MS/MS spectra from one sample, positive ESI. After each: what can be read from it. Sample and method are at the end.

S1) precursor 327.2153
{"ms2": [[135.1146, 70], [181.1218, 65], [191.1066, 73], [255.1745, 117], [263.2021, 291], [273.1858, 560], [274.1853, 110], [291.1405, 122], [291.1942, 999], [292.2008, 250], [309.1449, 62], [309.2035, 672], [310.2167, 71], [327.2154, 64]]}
Best ion formula, uncertain: C18H31O5+. Retention 288 s.
Peak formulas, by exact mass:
  327.2154 = C18H31O5+ precursor
  309.2035 = C18H29O4+ (loss of H2O)
  291.1942 = C18H27O3+ (loss of 2 H2O)
  273.1858 = C18H25O2+ (loss of 3 H2O)
  263.2021 = C17H27O2+ (loss of CH2O2 + H2O)
  255.1745 = C18H23O+ (loss of H8O4)
  181.1218 = C11H17O2+

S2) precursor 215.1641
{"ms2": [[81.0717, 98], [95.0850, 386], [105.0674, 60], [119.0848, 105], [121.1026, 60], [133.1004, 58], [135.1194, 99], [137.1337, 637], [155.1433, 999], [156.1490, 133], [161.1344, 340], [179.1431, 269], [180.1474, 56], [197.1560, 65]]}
The ion is C12H23O3+. Retention 304 s.
Peak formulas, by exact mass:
  179.1431 = C12H19O+ (loss of 2 H2O)
  161.1344 = C12H17+ (loss of 3 H2O)
  155.1433 = C10H19O+ (loss of C2H4O2)
  137.1337 = C10H17+ (loss of C2H6O3)
  133.1004 = C10H13+ (loss of C2H10O3)
  121.1026 = C9H13+ (loss of C3H10O3)
  119.0848 = C9H11+ (loss of C3H12O3)
  95.0850 = C7H11+
  81.0717 = C6H9+

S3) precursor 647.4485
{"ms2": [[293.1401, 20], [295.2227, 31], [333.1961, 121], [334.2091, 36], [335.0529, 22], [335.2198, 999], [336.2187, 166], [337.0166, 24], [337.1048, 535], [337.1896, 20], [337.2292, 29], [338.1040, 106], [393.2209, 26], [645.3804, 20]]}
The ion is C36H64NaO8+. Retention 310 s.

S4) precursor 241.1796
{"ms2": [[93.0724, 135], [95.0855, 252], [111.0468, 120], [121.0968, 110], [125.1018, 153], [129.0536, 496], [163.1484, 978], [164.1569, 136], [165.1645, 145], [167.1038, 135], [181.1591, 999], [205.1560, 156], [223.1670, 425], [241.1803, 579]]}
The ion is C14H25O3+. Retention 331 s.
Peak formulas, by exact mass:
  241.1803 = C14H25O3+ precursor
  223.1670 = C14H23O2+ (loss of H2O)
  181.1591 = C12H21O+ (loss of C2H4O2)
  165.1645 = C12H21+ (loss of C2H4O3)
  163.1484 = C12H19+ (loss of C2H6O3)
  129.0536 = C6H9O3+
  95.0855 = C7H11+

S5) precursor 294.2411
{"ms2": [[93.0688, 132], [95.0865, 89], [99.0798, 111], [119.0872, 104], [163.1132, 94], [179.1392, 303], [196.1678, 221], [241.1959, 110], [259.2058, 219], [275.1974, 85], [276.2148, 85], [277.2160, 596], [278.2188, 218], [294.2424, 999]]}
The ion is C18H32NO2+. Retention 333 s.
Peak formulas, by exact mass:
  294.2424 = C18H32NO2+ precursor
  277.2160 = C18H29O2+ (loss of NH3)
  259.2058 = C18H27O+ (loss of H2O + NH3)
  241.1959 = C18H25+ (loss of 2 H2O + NH3)
  196.1678 = C12H22NO+ (loss of C6H10O)
  163.1132 = C11H15O+
  119.0872 = C9H11+
  99.0798 = C6H11O+
  95.0865 = C7H11+
  93.0688 = C7H9+

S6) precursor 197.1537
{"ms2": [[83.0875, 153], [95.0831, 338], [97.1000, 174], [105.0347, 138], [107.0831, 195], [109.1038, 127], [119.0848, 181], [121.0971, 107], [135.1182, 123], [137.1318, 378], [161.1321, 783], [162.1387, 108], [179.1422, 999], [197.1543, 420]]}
The ion is C12H21O2+. Retention 335 s.
Peak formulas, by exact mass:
  197.1543 = C12H21O2+ precursor
  179.1422 = C12H19O+ (loss of H2O)
  161.1321 = C12H17+ (loss of 2 H2O)
  137.1318 = C10H17+ (loss of C2H4O2)
  135.1182 = C10H15+ (loss of C2H6O2)
  119.0848 = C9H11+ (loss of C3H10O2)
  97.1000 = C7H13+

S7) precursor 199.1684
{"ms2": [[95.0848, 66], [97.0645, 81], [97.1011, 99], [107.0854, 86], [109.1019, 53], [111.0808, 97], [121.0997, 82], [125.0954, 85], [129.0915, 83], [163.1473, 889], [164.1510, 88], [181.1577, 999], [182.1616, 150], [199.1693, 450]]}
[M+H]+, C12H22O2, CCCCCCCCC1CCC(=O)O1, gamma-Dodecalactone [level 2]. (Organoheterocyclic compounds > Lactones). Retention 357 s.
Peak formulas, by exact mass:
  199.1693 = C12H23O2+ precursor
  181.1577 = C12H21O+ (loss of H2O)
  163.1473 = C12H19+ (loss of 2 H2O)
  129.0915 = C7H13O2+ (*CCCC1CCC(=O)O1)
  125.0954 = C8H13O+ (loss of C4H10O)
  121.0997 = C9H13+ (loss of C3H10O2)
  111.0808 = C7H11O+ (loss of C5H12O)
  109.1019 = C8H13+ (loss of C4H10O2)
  107.0854 = C8H11+ (loss of C4H12O2)
  97.1011 = C7H13+
  95.0848 = C7H11+

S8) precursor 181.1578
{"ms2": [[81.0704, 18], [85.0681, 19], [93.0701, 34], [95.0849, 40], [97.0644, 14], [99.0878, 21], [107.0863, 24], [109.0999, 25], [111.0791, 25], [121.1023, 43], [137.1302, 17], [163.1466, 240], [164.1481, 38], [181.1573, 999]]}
The ion is C12H21O+. Possibly an in-source product of S7. Retention 357 s.
Peak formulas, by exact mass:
  181.1573 = C12H21O+ precursor
  163.1466 = C12H19+ (loss of H2O)
  121.1023 = C9H13+ (loss of C3H8O)
  111.0791 = C7H11O+ (loss of C5H10)
  109.0999 = C8H13+ (loss of C4H8O)
  107.0863 = C8H11+ (loss of C4H10O)
  97.0644 = C6H9O+ (loss of C6H12)
  95.0849 = C7H11+ (loss of C5H10O)
  93.0701 = C7H9+ (loss of C5H12O)
  81.0704 = C6H9+

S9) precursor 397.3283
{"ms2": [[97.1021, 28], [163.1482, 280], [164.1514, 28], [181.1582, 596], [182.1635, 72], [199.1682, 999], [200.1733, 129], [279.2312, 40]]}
The ion is C24H45O4+. Class: Lactones. Retention 358 s.
Peak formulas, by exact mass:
  199.1682 = C12H23O2+
  181.1582 = C12H21O+
  163.1482 = C12H19+

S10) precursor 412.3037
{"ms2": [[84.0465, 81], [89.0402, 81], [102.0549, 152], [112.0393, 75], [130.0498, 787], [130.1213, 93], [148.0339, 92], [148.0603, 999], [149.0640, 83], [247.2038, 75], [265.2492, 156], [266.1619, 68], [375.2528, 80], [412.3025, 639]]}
Ion C23H42NO5+, likely [M+H]+ of C23H41NO5; structure open. Class: Carboxylic acids and derivatives. Retention 399 s.
Peak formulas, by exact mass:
  412.3025 = C23H42NO5+ precursor
  247.2038 = C17H27O+
  148.0603 = C5H10NO4+
  130.1213 = C7H16NO+
  130.0498 = C5H8NO3+
  112.0393 = C5H6NO2+
  102.0549 = C4H8NO2+
  89.0402 = C7H5+

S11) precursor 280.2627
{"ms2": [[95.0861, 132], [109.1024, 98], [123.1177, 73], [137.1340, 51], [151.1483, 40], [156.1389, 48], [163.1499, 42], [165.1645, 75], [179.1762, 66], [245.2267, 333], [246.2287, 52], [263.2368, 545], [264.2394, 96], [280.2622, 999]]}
The ion is C18H34NO+. Retention 409 s.
Peak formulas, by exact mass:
  280.2622 = C18H34NO+ precursor
  263.2368 = C18H31O+ (loss of NH3)
  245.2267 = C18H29+ (loss of H2O + NH3)
  165.1645 = C12H21+
  163.1499 = C12H19+
  156.1389 = C9H18NO+
  151.1483 = C11H19+
  137.1340 = C10H17+
  123.1177 = C9H15+
  109.1024 = C8H13+
  95.0861 = C7H11+

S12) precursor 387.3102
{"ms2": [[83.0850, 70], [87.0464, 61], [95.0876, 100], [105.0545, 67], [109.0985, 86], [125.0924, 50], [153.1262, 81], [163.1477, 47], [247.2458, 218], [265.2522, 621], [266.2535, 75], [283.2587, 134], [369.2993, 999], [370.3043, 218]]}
Ion C22H43O5+, likely [M+H]+ of C22H42O5; structure open. Class: Fatty Acyls. Retention 419 s.
Peak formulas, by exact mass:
  369.2993 = C22H41O4+ (loss of H2O)
  265.2522 = C18H33O+
  163.1477 = C12H19+
  153.1262 = C10H17O+
  105.0545 = C4H9O3+
  83.0850 = C6H11+

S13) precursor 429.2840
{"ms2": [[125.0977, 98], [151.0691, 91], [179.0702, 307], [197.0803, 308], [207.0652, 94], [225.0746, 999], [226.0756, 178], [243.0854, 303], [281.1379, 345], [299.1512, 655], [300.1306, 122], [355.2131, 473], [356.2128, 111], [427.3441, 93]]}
Ion C23H41O7+, likely [M+H]+ of C23H40O7; structure open. Retention 428 s.
Peak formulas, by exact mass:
  355.2131 = C19H31O6+ (loss of C4H10O)
  299.1512 = C15H23O6+
  243.0854 = C11H15O6+
  225.0746 = C11H13O5+
  207.0652 = C11H11O4+
  197.0803 = C10H13O4+
  179.0702 = C10H11O3+
  125.0977 = C8H13O+

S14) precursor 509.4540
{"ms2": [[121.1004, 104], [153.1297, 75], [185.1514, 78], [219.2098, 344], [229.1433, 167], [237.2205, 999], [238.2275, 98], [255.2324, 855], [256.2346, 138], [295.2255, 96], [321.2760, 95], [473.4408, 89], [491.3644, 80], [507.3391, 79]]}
The ion is C32H61O4+. Retention 431 s.
Peak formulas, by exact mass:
  473.4408 = C32H57O2+ (loss of 2 H2O)
  321.2760 = C21H37O2+
  295.2255 = C18H31O3+
  255.2324 = C16H31O2+
  237.2205 = C16H29O+
  229.1433 = C12H21O4+
  219.2098 = C16H27+
  121.1004 = C9H13+

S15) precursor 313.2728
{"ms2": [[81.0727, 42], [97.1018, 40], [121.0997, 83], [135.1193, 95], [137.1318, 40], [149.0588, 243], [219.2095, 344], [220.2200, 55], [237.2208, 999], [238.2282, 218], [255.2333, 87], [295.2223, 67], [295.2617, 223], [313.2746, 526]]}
The ion is C19H37O3+. Retention 446 s.
Peak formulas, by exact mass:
  313.2746 = C19H37O3+ precursor
  295.2617 = C19H35O2+ (loss of H2O)
  255.2333 = C16H31O2+ (loss of C3H6O)
  237.2208 = C16H29O+ (loss of C3H8O2)
  219.2095 = C16H27+ (loss of C3H10O3)
  137.1318 = C10H17+
  121.0997 = C9H13+
  97.1018 = C7H13+

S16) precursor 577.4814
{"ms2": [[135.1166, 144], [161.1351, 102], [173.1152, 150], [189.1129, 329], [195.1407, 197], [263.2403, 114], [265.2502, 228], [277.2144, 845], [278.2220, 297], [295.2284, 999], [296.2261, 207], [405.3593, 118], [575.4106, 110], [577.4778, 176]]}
The ion is C36H65O5+. Retention 504 s.
Peak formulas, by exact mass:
  577.4778 = C36H65O5+ precursor
  405.3593 = C23H49O5+
  295.2284 = C18H31O3+
  277.2144 = C18H29O2+
  265.2502 = C18H33O+
  189.1129 = C9H17O4+
  135.1166 = C10H15+

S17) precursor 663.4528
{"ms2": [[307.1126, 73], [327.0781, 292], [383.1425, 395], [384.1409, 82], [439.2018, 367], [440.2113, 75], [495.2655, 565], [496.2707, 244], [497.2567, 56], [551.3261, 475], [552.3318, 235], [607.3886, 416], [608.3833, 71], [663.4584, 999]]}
Level 3: C42H63O4P | [M+H]+ | Tris(2,4-di-tert-butylphenyl)phosphate or isomer | CC(C)(C)c1ccc(OP(=O)(Oc2ccc(C(C)(C)C)cc2C(C)(C)C)Oc2ccc(C(C)(C)C)cc2C(C)(C)C)c(C(C)(C)C)c1. Belongs to Organic acids and derivatives / Organic phosphoric acids and derivatives. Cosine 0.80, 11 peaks. Retention 538 s.
Peak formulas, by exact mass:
  663.4584 = C42H64O4P+ precursor
  607.3886 = C38H56O4P+ (loss of C4H8)
  551.3261 = C34H48O4P+
  495.2655 = C30H40O4P+
  439.2018 = C26H32O4P+
  383.1425 = C22H24O4P+

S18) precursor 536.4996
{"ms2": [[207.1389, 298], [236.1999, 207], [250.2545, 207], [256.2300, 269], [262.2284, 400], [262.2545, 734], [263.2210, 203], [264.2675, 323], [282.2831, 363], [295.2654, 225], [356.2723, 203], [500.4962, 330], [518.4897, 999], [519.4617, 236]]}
Fragments are those of a ceramide. Mass fits Cer 34:2;O2, C34H65NO3, as [M+H]+. Only the total of carbons and double bonds is known. Retention 564 s.
Peak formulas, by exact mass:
  518.4897 = C34H64NO2+ (loss of H2O)
  295.2654 = C19H35O2+
  264.2675 = C18H34N+
  262.2545 = C18H32N+
  256.2300 = C15H30NO2+
  250.2545 = C17H32N+
  236.1999 = C15H26NO+
  207.1389 = C13H19O2+

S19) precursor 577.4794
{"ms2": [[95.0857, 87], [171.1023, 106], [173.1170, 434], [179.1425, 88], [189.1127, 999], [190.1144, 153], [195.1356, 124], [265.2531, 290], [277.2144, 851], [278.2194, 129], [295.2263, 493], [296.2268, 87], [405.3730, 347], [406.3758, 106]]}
The ion is C36H65O5+. Retention 565 s.
Peak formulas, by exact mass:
  405.3730 = C27H49O2+
  295.2263 = C18H31O3+
  277.2144 = C18H29O2+
  265.2531 = C18H33O+
  189.1127 = C9H17O4+
  179.1425 = C12H19O+
  173.1170 = C9H17O3+
  171.1023 = C9H15O3+
  95.0857 = C7H11+

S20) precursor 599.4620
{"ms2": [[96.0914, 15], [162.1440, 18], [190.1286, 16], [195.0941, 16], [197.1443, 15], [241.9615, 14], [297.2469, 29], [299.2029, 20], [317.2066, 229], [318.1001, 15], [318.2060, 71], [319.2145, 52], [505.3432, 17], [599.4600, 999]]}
The ion is C36H64NaO5+. This ion alone may not settle the call. Retention 565 s.
Peak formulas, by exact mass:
  599.4600 = C36H64NaO5+ precursor
  317.2066 = C18H30NaO3+
  299.2029 = C20H27O2+

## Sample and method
Source: Homo sapiens
Mass spectrometer: maXis
This injection: method: reverse phase C18, positive ESI, maXis II; extract: 80% methanol; treatment: decomposition of donor body outdoors; clinical group: deceased; material: skin swab
Data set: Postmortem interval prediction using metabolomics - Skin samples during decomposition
